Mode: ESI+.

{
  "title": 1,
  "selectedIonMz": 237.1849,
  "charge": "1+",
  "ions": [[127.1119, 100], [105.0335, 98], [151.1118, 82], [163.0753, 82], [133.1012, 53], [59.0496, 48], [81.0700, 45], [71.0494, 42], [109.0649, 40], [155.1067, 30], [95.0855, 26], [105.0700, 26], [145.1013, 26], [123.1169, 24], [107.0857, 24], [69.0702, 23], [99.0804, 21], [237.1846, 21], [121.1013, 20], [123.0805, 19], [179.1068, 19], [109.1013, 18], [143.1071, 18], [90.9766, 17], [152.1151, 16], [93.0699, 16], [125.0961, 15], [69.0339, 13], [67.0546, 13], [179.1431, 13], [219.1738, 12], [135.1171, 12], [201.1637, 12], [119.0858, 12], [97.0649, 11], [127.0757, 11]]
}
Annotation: Composition C15H25O2+; not identified further. RT = 270 s.
Fragment ions: 59.0496 C3H7O+ (loss of C12H18O); 67.0546 C5H7+ (loss of C10H18O2); 69.0339 C4H5O+ (loss of C11H20O); 69.0702 C5H9+ (loss of C10H16O2); 71.0494 C4H7O+ (loss of C11H18O); 81.0700 C6H9+ (loss of C9H16O2); 93.0699 C7H9+ (loss of C8H16O2); 95.0855 C7H11+ (loss of C8H14O2); 97.0649 C6H9O+ (loss of C9H16O); 99.0804 C6H11O+ (loss of C9H14O); 105.0335 C7H5O+ (loss of C8H20O); 105.0700 C8H9+ (loss of C7H16O2); 107.0857 C8H11+ (loss of C7H14O2); 109.0649 C7H9O+ (loss of C8H16O); 109.1013 C8H13+ (loss of C7H12O2); 119.0858 C9H11+ (loss of C6H14O2); 121.1013 C9H13+ (loss of C6H12O2); 123.0805 C8H11O+ (loss of C7H14O); 123.1169 C9H15+ (loss of C6H10O2); 125.0961 C8H13O+ (loss of C7H12O); 127.0757 C7H11O2+ (loss of C8H14); 127.1119 C8H15O+ (loss of C7H10O); 133.1012 C10H13+ (loss of C5H12O2); 135.1171 C10H15+ (loss of C5H10O2); 143.1071 C8H15O2+ (loss of C7H10); 151.1118 C10H15O+ (loss of C5H10O); 155.1067 C9H15O2+ (loss of C6H10); 179.1068 C11H15O2+ (loss of C4H10); 179.1431 C12H19O+ (loss of C3H6O); 201.1637 C15H21+ (loss of 2 H2O); 219.1738 C15H23O+ (loss of H2O); 237.1846 precursor

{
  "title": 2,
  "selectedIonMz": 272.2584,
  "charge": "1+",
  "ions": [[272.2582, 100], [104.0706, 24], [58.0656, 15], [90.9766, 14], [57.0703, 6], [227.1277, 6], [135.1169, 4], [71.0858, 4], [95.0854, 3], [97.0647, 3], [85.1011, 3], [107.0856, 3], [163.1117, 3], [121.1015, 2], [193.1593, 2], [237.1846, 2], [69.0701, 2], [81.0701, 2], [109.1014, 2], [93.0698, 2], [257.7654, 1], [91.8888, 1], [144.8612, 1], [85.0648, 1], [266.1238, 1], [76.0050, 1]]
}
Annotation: Composition C16H34NO2+; not identified further. RT = 275 s.
Ranked candidates for C16H33NO2 [M+H]+: 2-(Dodecyldimethylammonio)acetate, CCCCCCCCCCCC[N+](C)(C)CC(=O)[O-], p=0.08; something else, p=0.92
Fragment ions: 57.0703 C4H9+; 58.0656 C3H8N+; 69.0701 C5H9+; 71.0858 C5H11+; 81.0701 C6H9+ (loss of C10H25NO2); 85.0648 C5H9O+ (loss of C11H25NO); 85.1011 C6H13+ (loss of C10H21NO2); 93.0698 C7H9+ (loss of C9H25NO2); 95.0854 C7H11+ (loss of C9H23NO2); 97.0647 C6H9O+ (loss of C10H25NO); 104.0706 C4H10NO2+ (loss of C12H24); 107.0856 C8H11+ (loss of C8H23NO2); 109.1014 C8H13+ (loss of C8H21NO2); 121.1015 C9H13+ (loss of C7H21NO2); 135.1169 C10H15+ (loss of C6H19NO2); 272.2582 precursor

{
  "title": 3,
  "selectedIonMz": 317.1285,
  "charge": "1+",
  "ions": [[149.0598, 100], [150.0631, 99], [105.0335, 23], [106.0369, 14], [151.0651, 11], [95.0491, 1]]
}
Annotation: Unassigned. RT = 303 s

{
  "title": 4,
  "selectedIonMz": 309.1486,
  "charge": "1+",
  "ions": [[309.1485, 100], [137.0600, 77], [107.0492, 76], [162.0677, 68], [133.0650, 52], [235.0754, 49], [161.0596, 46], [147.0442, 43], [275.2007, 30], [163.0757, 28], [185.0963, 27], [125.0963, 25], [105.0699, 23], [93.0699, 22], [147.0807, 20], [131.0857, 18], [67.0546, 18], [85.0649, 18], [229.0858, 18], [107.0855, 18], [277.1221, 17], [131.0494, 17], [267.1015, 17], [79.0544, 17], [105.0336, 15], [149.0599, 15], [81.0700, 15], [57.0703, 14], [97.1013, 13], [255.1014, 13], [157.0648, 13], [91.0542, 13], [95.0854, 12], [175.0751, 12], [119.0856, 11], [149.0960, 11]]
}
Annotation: Composition C20H21O3+; not identified further. RT = 269 s.
Fragment ions: 57.0703 C4H9+; 67.0546 C5H7+; 79.0544 C6H7+; 81.0700 C6H9+; 85.0649 C5H9O+; 91.0542 C7H7+; 93.0699 C7H9+; 95.0854 C7H11+; 97.1013 C7H13+; 105.0336 C7H5O+; 105.0699 C8H9+; 107.0492 C7H7O+; 107.0855 C8H11+; 119.0856 C9H11+ (loss of C11H10O3); 125.0963 C8H13O+ (loss of C12H8O2); 131.0494 C9H7O+ (loss of C11H14O2); 131.0857 C10H11+ (loss of C10H10O3); 133.0650 C9H9O+ (loss of C11H12O2); 137.0600 C8H9O2+ (loss of C12H12O); 147.0442 C9H7O2+ (loss of C11H14O); 147.0807 C10H11O+ (loss of C10H10O2); 149.0599 C9H9O2+ (loss of C11H12O); 149.0960 C10H13O+ (loss of C10H8O2); 157.0648 C11H9O+ (loss of C9H12O2); 161.0596 C10H9O2+ (loss of C10H12O); 162.0677 C10H10O2+•; 163.0757 C10H11O2+ (loss of C10H10O); 175.0751 C11H11O2+ (loss of C9H10O); 185.0963 C13H13O+ (loss of C7H8O2); 229.0858 C14H13O3+ (loss of C6H8); 235.0754 C16H11O2+ (loss of C4H10O); 255.1014 C16H15O3+ (loss of C4H6); 267.1015 C17H15O3+ (loss of C3H6); 277.1221 C19H17O2+ (loss of CH4O); 309.1485 precursor

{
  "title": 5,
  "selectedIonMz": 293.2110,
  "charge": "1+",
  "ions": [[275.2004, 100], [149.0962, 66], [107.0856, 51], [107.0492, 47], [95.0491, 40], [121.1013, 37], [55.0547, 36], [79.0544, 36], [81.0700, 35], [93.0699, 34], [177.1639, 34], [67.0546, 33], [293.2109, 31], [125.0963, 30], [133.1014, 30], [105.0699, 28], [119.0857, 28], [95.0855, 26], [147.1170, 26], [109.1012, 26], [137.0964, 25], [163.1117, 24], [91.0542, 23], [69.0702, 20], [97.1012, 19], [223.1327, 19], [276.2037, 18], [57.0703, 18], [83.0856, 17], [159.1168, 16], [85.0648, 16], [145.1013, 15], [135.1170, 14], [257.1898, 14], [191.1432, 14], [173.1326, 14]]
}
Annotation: Composition C18H29O3+; not identified further. Likely class: Fatty Acyls. RT = 269 s.
Fragment ions: 55.0547 C4H7+; 57.0703 C4H9+; 67.0546 C5H7+; 69.0702 C5H9+; 79.0544 C6H7+; 81.0700 C6H9+; 83.0856 C6H11+; 85.0648 C5H9O+; 91.0542 C7H7+; 93.0699 C7H9+; 95.0491 C6H7O+ (loss of C12H22O2); 95.0855 C7H11+ (loss of C11H18O3); 97.1012 C7H13+ (loss of C11H16O3); 105.0699 C8H9+ (loss of C10H20O3); 107.0492 C7H7O+ (loss of C11H22O2); 107.0856 C8H11+ (loss of C10H18O3); 109.1012 C8H13+ (loss of C10H16O3); 119.0857 C9H11+ (loss of C9H18O3); 121.1013 C9H13+ (loss of C9H16O3); 125.0963 C8H13O+ (loss of C10H16O2); 133.1014 C10H13+ (loss of C8H16O3); 135.1170 C10H15+ (loss of C8H14O3); 137.0964 C9H13O+ (loss of C9H16O2); 145.1013 C11H13+ (loss of C7H16O3); 147.1170 C11H15+ (loss of C7H14O3); 149.0962 C10H13O+ (loss of C8H16O2); 159.1168 C12H15+ (loss of C6H14O3); 163.1117 C11H15O+ (loss of C7H14O2); 173.1326 C13H17+ (loss of C5H12O3); 177.1639 C13H21+ (loss of C5H8O3); 191.1432 C13H19O+ (loss of C5H10O2); 223.1327 C13H19O3+ (loss of C5H10); 257.1898 C18H25O+ (loss of 2 H2O); 275.2004 C18H27O2+ (loss of H2O); 293.2109 precursor

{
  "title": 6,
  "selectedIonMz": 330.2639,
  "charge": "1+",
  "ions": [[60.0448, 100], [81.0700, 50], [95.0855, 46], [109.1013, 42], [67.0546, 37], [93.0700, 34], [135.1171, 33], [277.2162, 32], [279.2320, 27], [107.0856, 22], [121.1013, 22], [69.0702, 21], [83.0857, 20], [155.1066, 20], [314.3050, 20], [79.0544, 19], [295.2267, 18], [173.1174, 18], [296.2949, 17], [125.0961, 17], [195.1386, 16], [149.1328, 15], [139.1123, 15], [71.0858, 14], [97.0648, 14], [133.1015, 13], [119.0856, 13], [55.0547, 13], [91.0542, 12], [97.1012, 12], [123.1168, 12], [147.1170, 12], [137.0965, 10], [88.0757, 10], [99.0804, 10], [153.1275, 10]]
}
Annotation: Composition C18H36NO4+; not identified further. RT = 286 s.
Fragment ions: 55.0547 C4H7+; 67.0546 C5H7+; 69.0702 C5H9+; 71.0858 C5H11+; 79.0544 C6H7+; 81.0700 C6H9+; 83.0857 C6H11+; 91.0542 C7H7+; 93.0700 C7H9+; 95.0855 C7H11+; 97.0648 C6H9O+; 97.1012 C7H13+; 99.0804 C6H11O+; 107.0856 C8H11+; 109.1013 C8H13+; 119.0856 C9H11+; 121.1013 C9H13+; 123.1168 C9H15+; 125.0961 C8H13O+; 133.1015 C10H13+ (loss of C8H23NO4); 135.1171 C10H15+ (loss of C8H21NO4); 137.0965 C9H13O+ (loss of C9H23NO3); 139.1123 C9H15O+ (loss of C9H21NO3); 147.1170 C11H15+ (loss of C7H21NO4); 149.1328 C11H17+ (loss of C7H19NO4); 153.1275 C10H17O+ (loss of C8H19NO3); 155.1066 C9H15O2+ (loss of C9H21NO2); 173.1174 C9H17O3+ (loss of C9H19NO); 277.2162 C18H29O2+ (loss of 2 H2O + NH3); 295.2267 C18H31O3+ (loss of H2O + NH3)

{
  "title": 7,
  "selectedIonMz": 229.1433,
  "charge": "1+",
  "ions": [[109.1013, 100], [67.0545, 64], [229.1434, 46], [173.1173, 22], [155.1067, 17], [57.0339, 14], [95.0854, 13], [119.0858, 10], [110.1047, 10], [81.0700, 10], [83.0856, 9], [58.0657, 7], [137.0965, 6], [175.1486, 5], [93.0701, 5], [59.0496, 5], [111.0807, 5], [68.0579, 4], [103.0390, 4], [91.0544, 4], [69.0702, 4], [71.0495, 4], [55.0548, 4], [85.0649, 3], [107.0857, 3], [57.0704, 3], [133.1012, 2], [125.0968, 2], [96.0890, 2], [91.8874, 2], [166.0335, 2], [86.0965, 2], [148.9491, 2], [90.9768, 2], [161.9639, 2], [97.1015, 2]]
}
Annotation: C12H21O4+; most likely C12H20O4 as [M+H]+. No structure assigned. RT = 270 s.
Fragment ions: 57.0339 C3H5O+ (loss of C9H16O3); 59.0496 C3H7O+ (loss of C9H14O3); 67.0545 C5H7+ (loss of C7H14O4); 81.0700 C6H9+ (loss of C6H12O4); 83.0856 C6H11+ (loss of C6H10O4); 93.0701 C7H9+ (loss of C5H12O4); 95.0854 C7H11+ (loss of C5H10O4); 109.1013 C8H13+ (loss of C4H8O4); 111.0807 C7H11O+ (loss of C5H10O3); 119.0858 C9H11+ (loss of C3H10O4); 137.0965 C9H13O+ (loss of C3H8O3); 155.1067 C9H15O2+ (loss of C3H6O2); 173.1173 C9H17O3+ (loss of C3H4O); 229.1434 precursor

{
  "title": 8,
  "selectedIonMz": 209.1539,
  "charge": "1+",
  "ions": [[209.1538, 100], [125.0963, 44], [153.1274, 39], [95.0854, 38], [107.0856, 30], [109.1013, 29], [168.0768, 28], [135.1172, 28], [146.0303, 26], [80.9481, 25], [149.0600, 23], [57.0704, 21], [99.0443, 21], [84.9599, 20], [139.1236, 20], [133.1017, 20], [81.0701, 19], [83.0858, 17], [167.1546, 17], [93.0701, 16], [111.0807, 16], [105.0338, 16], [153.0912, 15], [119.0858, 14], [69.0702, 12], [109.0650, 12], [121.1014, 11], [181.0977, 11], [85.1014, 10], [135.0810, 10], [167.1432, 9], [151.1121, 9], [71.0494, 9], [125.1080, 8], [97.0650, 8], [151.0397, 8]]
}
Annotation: Composition C13H21O2+; not identified further. RT = 277 s.
Ranked candidates for C13H20O2 [M+H]+: CC(=O)C=CC12OC1(C)CCCC2(C)C, p=0.20; Carvyl propionate, C=C(C)C1CC=C(C)C(OC(=O)CC)C1, p=0.04; something else, p=0.76
Fragment ions: 57.0704 C4H9+ (loss of C9H12O2); 69.0702 C5H9+ (loss of C8H12O2); 71.0494 C4H7O+ (loss of C9H14O); 81.0701 C6H9+ (loss of C7H12O2); 83.0858 C6H11+ (loss of C7H10O2); 85.1014 C6H13+ (loss of C7H8O2); 93.0701 C7H9+ (loss of C6H12O2); 95.0854 C7H11+ (loss of C6H10O2); 97.0650 C6H9O+ (loss of C7H12O); 99.0443 C5H7O2+ (loss of C8H14); 105.0338 C7H5O+ (loss of C6H16O); 107.0856 C8H11+ (loss of C5H10O2); 109.0650 C7H9O+ (loss of C6H12O); 109.1013 C8H13+ (loss of C5H8O2); 111.0807 C7H11O+ (loss of C6H10O); 119.0858 C9H11+ (loss of C4H10O2); 121.1014 C9H13+ (loss of C4H8O2); 125.0963 C8H13O+ (loss of C5H8O); 133.1017 C10H13+ (loss of C3H8O2); 135.0810 C9H11O+ (loss of C4H10O); 135.1172 C10H15+ (loss of C3H6O2); 151.1121 C10H15O+ (loss of C3H6O); 153.0912 C9H13O2+ (loss of C4H8); 153.1274 C10H17O+ (loss of C3H4O); 167.1432 C11H19O+ (loss of C2H2O); 209.1538 precursor

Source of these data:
Source: Homo sapiens
Acquired on: Q Exactive
Preparation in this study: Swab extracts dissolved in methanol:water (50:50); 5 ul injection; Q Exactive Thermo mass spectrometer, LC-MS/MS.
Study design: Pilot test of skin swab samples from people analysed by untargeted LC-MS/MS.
Sample metadata: method: Q Exactive, LC-MS/MS; extract: methanol:water (50:50); material: skin swab
Data set: CMI Loreal pilot swab samples test
